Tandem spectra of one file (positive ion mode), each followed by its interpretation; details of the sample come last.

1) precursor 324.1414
    pk 57.0704 5 [C4H9+]
    pk 81.0704 32 [C6H9+]
    pk 95.0854 5 [C7H11+]
    pk 115.0394 18 [C5H7O3+]
    pk 123.1169 71 [C9H15+]
    pk 155.0314 100 [C5H8NaO4+]
    pk 186.1500 4 [C10H20NO2+]
    pk 277.1406 58
    pk 279.1189 5
    pk 303.3437 5
    pk 324.1411 6 [C14H23NNaO6+ (precursor)]
Call: C14H23NNaO6+; most likely C14H23NO6 as [M+Na]+. No structure assigned. Estimated probability 0.96. Retention 296 s.

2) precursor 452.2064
    pk 69.0705 9 [C5H9+]
    pk 117.0701 9 [C9H9+]
    pk 129.0700 5 [C10H9+]
    pk 131.0855 22 [C10H11+]
    pk 143.0855 58 [C11H11+]
    pk 145.1010 18 [C11H13+]
    pk 157.1010 5 [C12H13+]
    pk 167.0854 4 [C13H11+]
    pk 169.1007 5 [C13H13+]
    pk 178.0496 27 [C9H8NO3+]
    pk 181.1014 8 [C14H13+]
    pk 183.1170 4 [C14H15+]
    pk 188.0340 100 [C10H6NO3+]
    pk 189.0416 5
    pk 190.0504 6 [C10H8NO3+]
    pk 199.1483 7 [C15H19+]
    pk 206.0446 70 [C10H8NO4+]
    pk 207.0527 5
    pk 209.1323 38 [C16H17+]
    pk 219.1125 4
    pk 227.1428 18 [C16H19O+]
    pk 245.1534 9 [C16H21O2+]
    pk 388.1895 7
    pk 406.2009 6 [C25H28NO4+ (CH2O2 lost)]
    pk 416.1872 5 [C26H26NO4+ (2 H2O lost)]
    pk 434.1952 5
Call: C26H30NO6+; most likely C26H29NO6 as [M+H]+. No structure assigned. Estimated probability 0.76. Retention 317 s.

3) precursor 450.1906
    pk 55.0549 6 [C4H7+]
    pk 101.0600 19 [C5H9O2+]
    pk 141.0699 10 [C11H9+]
    pk 143.0855 6 [C11H11+]
    pk 155.0854 10 [C12H11+]
    pk 169.1010 5 [C13H13+]
    pk 177.0419 7
    pk 178.0498 12 [C9H8NO3+]
    pk 181.1010 34 [C14H13+]
    pk 183.1170 5 [C14H15+]
    pk 188.0340 100 [C10H6NO3+]
    pk 189.0418 10
    pk 190.0498 36 [C10H8NO3+]
    pk 197.1324 12 [C15H17+]
    pk 206.0446 50 [C10H8NO4+]
    pk 207.0526 6
    pk 207.1166 28 [C16H15+]
    pk 208.0605 9 [C10H10NO4+]
    pk 225.1271 46 [C16H17O+]
Call: Composition C26H28NO6+; not identified further. Estimated probability 0.95. Retention 315 s.

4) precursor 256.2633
    pk 55.0549 15 [C4H7+]
    pk 57.0705 18 [C4H9+]
    pk 69.0705 16 [C5H9+]
    pk 74.0972 6 [C4H12N+]
    pk 81.0520 6
    pk 83.0858 14 [C6H11+]
    pk 84.0809 8 [C5H10N+]
    pk 88.0763 8 [C4H10NO+]
    pk 97.1011 8 [C7H13+]
    pk 225.0368 8
    pk 239.0453 9
    pk 256.2629 100 [C16H34NO+ (precursor)]
Call: C16H34NO+; most likely C16H33NO as [M+H]+. No structure assigned. Estimated probability 0.90. Retention 304 s.

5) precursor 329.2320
    pk 67.0546 9 [C5H7+]
    pk 69.0705 5 [C5H9+]
    pk 71.0497 100 [C4H7O+]
    pk 81.0701 8 [C6H9+]
    pk 83.0858 11 [C6H11+]
    pk 95.0495 16 [C6H7O+]
    pk 97.1016 4 [C7H13+]
    pk 107.0856 5 [C8H11+]
    pk 113.0599 82 [C6H9O2+]
    pk 121.1012 4 [C9H13+]
    pk 163.1481 12 [C12H19+]
    pk 181.1579 8 [C12H21O+]
    pk 221.2365 5
Call: Composition C18H33O5+; not identified further. Estimated probability 0.99. Retention 302 s.

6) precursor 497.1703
    pk 193.0762 5 [C13H9N2+]
    pk 221.0712 5 [C14H9N2O+]
    pk 223.0861 5 [C14H11N2O+]
    pk 249.0655 100 [C15H9N2O2+]
    pk 267.0761 52 [C15H11N2O3+]
    pk 377.0890 5
    pk 415.1429 6
    pk 425.1277 4 [C29H17N2O2+ (H8O4 lost)]
    pk 443.1377 8
    pk 461.1491 15 [C29H21N2O4+ (2 H2O lost)]
    pk 479.1577 8
Call: Best ion formula, uncertain: C29H25N2O6+. Estimated probability 0.75. Retention 316 s.

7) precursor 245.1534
    pk 69.0705 29 [C5H9+]
    pk 70.0657 6
    pk 73.0653 5 [C4H9O+]
    pk 97.0651 5 [C6H9O+]
    pk 120.0809 8
    pk 131.0855 10 [C10H11+]
    pk 143.0855 100 [C11H11+]
    pk 145.1011 11 [C11H13+]
    pk 209.1323 13 [C16H17+ (2 H2O lost)]
    pk 227.1431 10 [C16H19O+ (H2O lost)]
    pk 245.1539 10 [C16H21O2+ (precursor)]
Call: Composition C16H21O2+; not identified further. Estimated probability 0.99. Retention 291 s.

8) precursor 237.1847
    pk 55.0549 7 [C4H7+]
    pk 57.0705 51 [C4H9+]
    pk 67.0546 11 [C5H7+]
    pk 69.0703 18 [C5H9+]
    pk 71.0497 7 [C4H7O+]
    pk 79.0544 14 [C6H7+]
    pk 81.0702 11 [C6H9+]
    pk 85.0651 46 [C5H9O+]
    pk 85.1012 14 [C6H13+]
    pk 93.0699 18 [C7H9+]
    pk 95.0857 16 [C7H11+]
    pk 105.0700 7 [C8H9+]
    pk 107.0856 23 [C8H11+]
    pk 113.0957 13 [C7H13O+]
    pk 117.0697 6 [C9H9+]
    pk 121.1012 28 [C9H13+]
    pk 135.1162 9 [C10H15+]
    pk 145.1008 10
    pk 149.0958 9 [C10H13O+ (C5H12O lost)]
    pk 153.0906 21 [C9H13O2+ (C6H12 lost)]
    pk 163.1120 20 [C11H15O+ (C4H10O lost)]
    pk 167.1065 9 [C10H15O2+ (C5H10 lost)]
    pk 181.1229 23 [C11H17O2+ (C4H8 lost)]
    pk 183.9117 9
    pk 201.1639 8 [C15H21+ (2 H2O lost)]
    pk 213.9208 9
    pk 219.1743 24 [C15H23O+ (H2O lost)]
    pk 237.1843 100 [C15H25O2+ (precursor)]
Call: Composition C15H25O2+; not identified further. Estimated probability 1.00. Retention 289 s.

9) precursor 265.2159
    pk 55.0547 11 [C4H7+]
    pk 57.0706 22 [C4H9+]
    pk 67.0545 9 [C5H7+]
    pk 69.0702 15 [C5H9+]
    pk 71.0860 7 [C5H11+]
    pk 79.0545 10 [C6H7+]
    pk 81.0702 8 [C6H9+]
    pk 83.0134 5 [C4H3O2+]
    pk 83.0857 13 [C6H11+]
    pk 85.1014 18 [C6H13+]
    pk 93.0700 4 [C7H9+]
    pk 95.0858 8 [C7H11+]
    pk 97.0653 7 [C6H9O+]
    pk 97.1009 7 [C7H13+]
    pk 107.0854 9 [C8H11+]
    pk 111.0441 12 [C6H7O2+]
    pk 125.0597 5 [C7H9O2+]
    pk 133.0642 7 [C9H9O+]
    pk 153.0909 28 [C9H13O2+]
    pk 181.1217 9 [C11H17O2+ (C6H12 lost)]
    pk 195.1383 20 [C12H19O2+ (C5H10 lost)]
    pk 209.1540 5 [C13H21O2+ (C4H8 lost)]
    pk 218.8319 23
    pk 237.2214 7 [C16H29O+ (CO lost)]
    pk 265.2156 100 [C17H29O2+ (precursor)]
Call: Composition C17H29O2+; not identified further. Estimated probability 0.99. Retention 309 s.

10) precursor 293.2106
    pk 55.0185 25 [C3H3O+]
    pk 55.0548 23 [C4H7+]
    pk 57.0705 22 [C4H9+]
    pk 67.0548 12 [C5H7+]
    pk 69.0704 13 [C5H9+]
    pk 71.0861 6 [C5H11+]
    pk 79.0546 13 [C6H7+]
    pk 81.0703 12 [C6H9+]
    pk 83.0132 8 [C4H3O2+]
    pk 83.0495 5 [C5H7O+]
    pk 83.0860 11 [C6H11+]
    pk 85.0288 7 [C4H5O2+]
    pk 85.1016 26 [C6H13+]
    pk 93.0702 7 [C7H9+]
    pk 95.0859 9 [C7H11+]
    pk 97.0651 6 [C6H9O+]
    pk 97.1015 10 [C7H13+]
    pk 107.0858 12 [C8H11+]
    pk 111.0442 16 [C6H7O2+]
    pk 125.0961 43 [C8H13O+]
    pk 139.1116 5 [C9H15O+]
    pk 153.0908 44 [C9H13O2+]
    pk 155.1064 11 [C9H15O2+]
    pk 181.1220 20 [C11H17O2+]
    pk 195.1378 22 [C12H19O2+ (C6H10O lost)]
    pk 237.2208 15 [C16H29O+ (C2O2 lost)]
    pk 265.2157 100 [C17H29O2+ (CO lost)]
    pk 293.2105 20 [C18H29O3+ (precursor)]
Call: Composition C18H29O3+; not identified further. Estimated probability 0.97. Retention 308 s.

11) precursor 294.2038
    pk 67.0547 9 [C5H7+]
    pk 69.0340 12 [C4H5O+]
    pk 74.0971 6 [C4H12N+]
    pk 81.0704 11 [C6H9+]
    pk 93.0700 7 [C7H9+]
    pk 95.0858 8 [C7H11+]
    pk 109.1007 5 [C8H13+]
    pk 121.1013 6 [C9H13+]
    pk 133.1007 5 [C10H13+]
    pk 135.1168 6 [C10H15+]
    pk 149.1317 5
    pk 163.9290 5
    pk 197.1742 4
    pk 201.1645 5 [C15H21+ (H8NNaO3 lost)]
    pk 211.1313 6 [C10H20NaO3+ (C5H9N lost)]
    pk 225.0348 5
    pk 225.0561 6
    pk 276.1942 11 [C15H27NNaO2+ (H2O lost)]
    pk 277.2170 5
    pk 294.2038 100 [C15H29NNaO3+ (precursor)]
Call: Composition C15H29NNaO3+; not identified further. This ion alone may not settle the call. Estimated probability 0.93. Retention 299 s.

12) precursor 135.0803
    pk 79.0548 6 [C6H7+ (C3H4O lost)]
    pk 91.0546 17 [C7H7+ (C2H4O lost)]
    pk 105.0702 16 [C8H9+ (CH2O lost)]
    pk 107.0858 100 [C8H11+ (CO lost)]
    pk 109.0650 10 [C7H9O+ (C2H2 lost)]
    pk 135.0802 7 [C9H11O+ (precursor)]
Call: Composition C9H11O+; not identified further. Class: Benzene and substituted derivatives. Estimated probability 1.00. Retention 292 s.

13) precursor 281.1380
    pk 55.0549 6 [C4H7+]
    pk 57.0341 25 [C3H5O+]
    pk 61.0290 19 [C2H5O2+]
    pk 69.0341 55 [C4H5O+]
    pk 81.0339 7 [C5H5O+]
    pk 83.0496 22 [C5H7O+]
    pk 85.0288 22 [C4H5O2+]
    pk 91.0393 10 [C3H7O3+]
    pk 99.0447 5 [C5H7O2+]
    pk 107.0858 80 [C8H11+]
    pk 111.0442 13 [C6H7O2+]
    pk 119.0855 10 [C9H11+]
    pk 129.0546 9 [C6H9O3+]
    pk 135.0804 100 [C9H11O+]
    pk 147.0647 5 [C6H11O4+]
    pk 266.9988 10
Call: Composition C15H21O5+; not identified further. Estimated probability 1.00. Retention 291 s.
Ranked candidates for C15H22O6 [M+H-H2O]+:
- 0.27 Cc1ccc(C2OC(CO)C(O)C(C(O)CO)O2)cc1C
- 0.09 Cc1ccc(C2OCC(O)C(C(O)C(O)CO)O2)cc1C
- 0.07 Cc1ccc(C2OCC(O)C(C(O)C(O)CO)O2)c(C)c1
- 0.57 something else

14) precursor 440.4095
    pk 57.0705 10 [C4H9+]
    pk 62.0606 31 [C2H8NO+]
    pk 81.0703 7 [C6H9+]
    pk 84.0812 8 [C5H10N+]
    pk 85.0652 16 [C5H9O+]
    pk 102.0916 36 [C5H12NO+]
    pk 123.1168 7 [C9H15+]
    pk 283.2626 85 [C18H35O2+]
    pk 300.2891 16 [C18H38NO2+]
    pk 340.3204 100 [C21H42NO2+]
    pk 440.4090 66 [C27H54NO3+ (precursor)]
Call: C27H54NO3+; most likely C27H53NO3 as [M+H]+. No structure assigned. Estimated probability 0.98. Retention 313 s.
Ranked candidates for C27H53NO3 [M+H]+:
- 0.20 CCCCCCCCCCCCCCCC(=O)OCCN1C(C)(C)CC(O)CC1(C)C (in silico)
- 0.80 something else

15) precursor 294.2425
    pk 55.0548 25 [C4H7+]
    pk 57.0704 18 [C4H9+]
    pk 67.0548 52 [C5H7+]
    pk 69.0705 39 [C5H9+]
    pk 71.0860 100 [C5H11+]
    pk 79.0547 48 [C6H7+]
    pk 81.0704 77 [C6H9+]
    pk 83.0861 22 [C6H11+]
    pk 91.0546 21 [C7H7+]
    pk 93.0702 64 [C7H9+]
    pk 95.0859 73 [C7H11+]
    pk 97.0649 18 [C6H9O+]
    pk 99.0808 83 [C6H11O+]
    pk 105.0703 21 [C8H9+]
    pk 107.0858 53 [C8H11+]
    pk 109.1013 34 [C8H13+]
    pk 119.0854 30 [C9H11+]
    pk 121.1013 57 [C9H13+]
    pk 133.1007 30 [C10H13+]
    pk 135.1167 52 [C10H15+]
    pk 149.1325 21 [C11H17+]
    pk 151.1119 38 [C10H15O+]
    pk 161.1325 41 [C12H17+]
    pk 171.0439 73
    pk 179.1427 76 [C12H19O+]
    pk 218.9467 25
    pk 266.2188 27
    pk 277.2153 47
Call: Composition C18H32NO2+; not identified further. Estimated probability 0.90. Retention 310 s.

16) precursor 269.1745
    pk 57.0705 15 [C4H9+]
    pk 73.0653 8 [C4H9O+]
    pk 95.0859 7 [C7H11+]
    pk 107.0857 6 [C8H11+]
    pk 109.1013 27 [C8H13+]
    pk 111.0808 5 [C7H11O+]
    pk 125.0962 7 [C8H13O+]
    pk 135.0804 15 [C9H11O+]
    pk 137.0959 12 [C9H13O+]
    pk 139.0751 16 [C8H11O2+]
    pk 149.1322 18 [C11H17+]
    pk 151.1480 18 [C11H19+]
    pk 167.1428 12 [C11H19O+]
    pk 175.1478 4 [C13H19+ (C2H6O4 lost)]
    pk 191.1427 9 [C13H19O+ (C2H6O3 lost)]
    pk 193.1586 8 [C13H21O+ (C2H4O3 lost)]
    pk 195.1377 100 [C12H19O2+ (C3H6O2 lost)]
Call: C15H25O4+; most likely C15H24O4 as [M+H]+. No structure assigned. Estimated probability 0.91. Retention 297 s.

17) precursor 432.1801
    pk 74.0967 4 [C4H12N+]
    pk 141.0700 12 [C11H9+]
    pk 178.0497 8 [C9H8NO3+]
    pk 181.1008 9 [C14H13+]
    pk 188.0340 100 [C10H6NO3+]
    pk 189.0411 14
    pk 190.0492 15 [C10H8NO3+]
    pk 197.1331 4 [C15H17+]
    pk 206.0445 69 [C10H8NO4+]
    pk 207.0526 9
    pk 207.1167 34 [C16H15+]
    pk 208.0600 5 [C10H10NO4+]
    pk 219.1396 11
    pk 225.1270 14 [C16H17O+]
    pk 396.1553 4
    pk 432.1785 5 [C26H26NO5+ (precursor)]
Call: Composition C26H26NO5+; not identified further. This ion alone may not settle the call. Estimated probability 0.92. Retention 316 s.

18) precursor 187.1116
    pk 55.9350 13
    pk 57.0341 31 [C3H5O+]
    pk 59.0498 19 [C3H7O+]
    pk 71.0497 50 [C4H7O+]
    pk 81.0702 5 [C6H9+]
    pk 88.0218 17
    pk 91.0546 33 [C7H7+ (C6H8O lost)]
    pk 105.0701 7 [C8H9+ (C5H6O lost)]
    pk 115.0547 5 [C9H7+ (C4H8O lost)]
    pk 117.0699 81 [C9H9+ (C4H6O lost)]
    pk 119.0857 7 [C9H11+ (C4H4O lost)]
    pk 128.0620 18 [C10H8+•]
    pk 129.0699 92 [C10H9+ (C3H6O lost)]
    pk 131.0494 6 [C9H7O+ (C4H8 lost)]
    pk 131.0855 60 [C10H11+ (C3H4O lost)]
    pk 141.0698 73 [C11H9+ (C2H6O lost)]
    pk 143.0854 100 [C11H11+ (C2H4O lost)]
    pk 145.0645 33 [C10H9O+ (C3H6 lost)]
    pk 145.1011 9 [C11H13+ (C2H2O lost)]
    pk 146.9606 5
    pk 154.0775 15 [C12H10+•]
    pk 157.1012 28 [C12H13+ (CH2O lost)]
    pk 158.0725 9
    pk 159.0799 10 [C11H11O+ (C2H4 lost)]
    pk 159.1166 9 [C12H15+ (CO lost)]
    pk 169.1010 47 [C13H13+ (H2O lost)]
    pk 181.9505 7
    pk 187.1114 98 [C13H15O+ (precursor)]
Call: Composition C13H15O+; not identified further. Estimated probability 0.99. Retention 310 s.

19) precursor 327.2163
    pk 67.0547 13 [C5H7+]
    pk 69.0705 4 [C5H9+]
    pk 71.0497 100 [C4H7O+]
    pk 81.0704 18 [C6H9+]
    pk 95.0493 19 [C6H7O+]
    pk 95.0858 17 [C7H11+]
    pk 98.9839 8
    pk 113.0599 70 [C6H9O2+]
    pk 119.0854 6 [C9H11+]
    pk 137.1321 15 [C10H17+]
    pk 155.1424 6 [C10H19O+]
    pk 161.1322 9 [C12H17+]
    pk 303.3243 6
Call: Composition C18H31O5+; not identified further. Estimated probability 0.94. Retention 284 s.

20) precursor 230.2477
    pk 57.0705 100 [C4H9+]
    pk 69.0704 4 [C5H9+]
    pk 71.0860 60 [C5H11+]
    pk 85.1015 34 [C6H13+]
    pk 230.2474 65 [C14H32NO+ (precursor)]
Call: Composition C14H32NO+; not identified further. Estimated probability 1.00. Retention 289 s.

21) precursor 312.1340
    pk 185.0709 47 [C11H9N2O+]
    pk 213.0656 30 [C12H9N2O2+ (C5H9NO lost)]
    pk 248.1175 11
    pk 266.1284 100 [C16H16N3O+ (CH2O2 lost)]
    pk 312.1335 13 [C17H18N3O3+ (precursor)]
Call: C17H18N3O3+; most likely C17H17N3O3 as [M+H]+. No structure assigned. Estimated probability 1.00. Retention 280 s.
Ranked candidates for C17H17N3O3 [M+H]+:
- 0.31 CC(C)C(NC(=O)c1cc2c(cn1)[nH]c1ccccc12)C(=O)O
- 0.09 CC(C)C(NC(=O)c1nccc2c1[nH]c1ccccc12)C(=O)O (in silico)
- 0.60 something else

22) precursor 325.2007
    pk 55.0550 20 [C4H7+]
    pk 57.0705 19 [C4H9+]
    pk 67.0549 13 [C5H7+]
    pk 69.0705 24 [C5H9+]
    pk 79.0547 11 [C6H7+]
    pk 81.0705 24 [C6H9+]
    pk 83.0860 16 [C6H11+]
    pk 85.1016 28 [C6H13+]
    pk 93.0704 12 [C7H9+]
    pk 95.0859 50 [C7H11+]
    pk 97.1015 14 [C7H13+]
    pk 107.0859 17 [C8H11+]
    pk 109.1014 29 [C8H13+]
    pk 113.0963 24 [C7H13O+]
    pk 121.1009 12 [C9H13+]
    pk 123.0807 57 [C8H11O+]
    pk 125.0962 26 [C8H13O+]
    pk 127.0390 15 [C6H7O3+]
    pk 131.0859 17 [C10H11+]
    pk 149.0960 21 [C10H13O+]
    pk 151.0755 20 [C9H11O2+]
    pk 169.0858 21 [C9H13O3+]
    pk 177.0911 36 [C11H13O2+]
    pk 195.1019 63 [C11H15O3+]
    pk 219.0521 25
    pk 219.1752 13 [C15H23O+]
    pk 247.1690 59 [C16H23O2+ (C2H6O3 lost)]
    pk 265.1798 100 [C16H25O3+ (C2H4O2 lost)]
Call: Composition C18H29O5+; not identified further. Estimated probability 1.00. Retention 290 s.

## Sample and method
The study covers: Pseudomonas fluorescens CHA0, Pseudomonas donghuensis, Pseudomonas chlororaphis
Instrument: Q Exactive HF
Study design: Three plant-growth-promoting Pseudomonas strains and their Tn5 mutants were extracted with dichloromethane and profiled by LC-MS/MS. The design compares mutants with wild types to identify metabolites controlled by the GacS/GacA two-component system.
Preparation in this study: Dichloromethane extraction of bacterial cultures; Q Exactive HF LC-MS/MS.
Extract: dichloromethane
Title: Soil Pseudomonas - GAC signal identification
MassIVE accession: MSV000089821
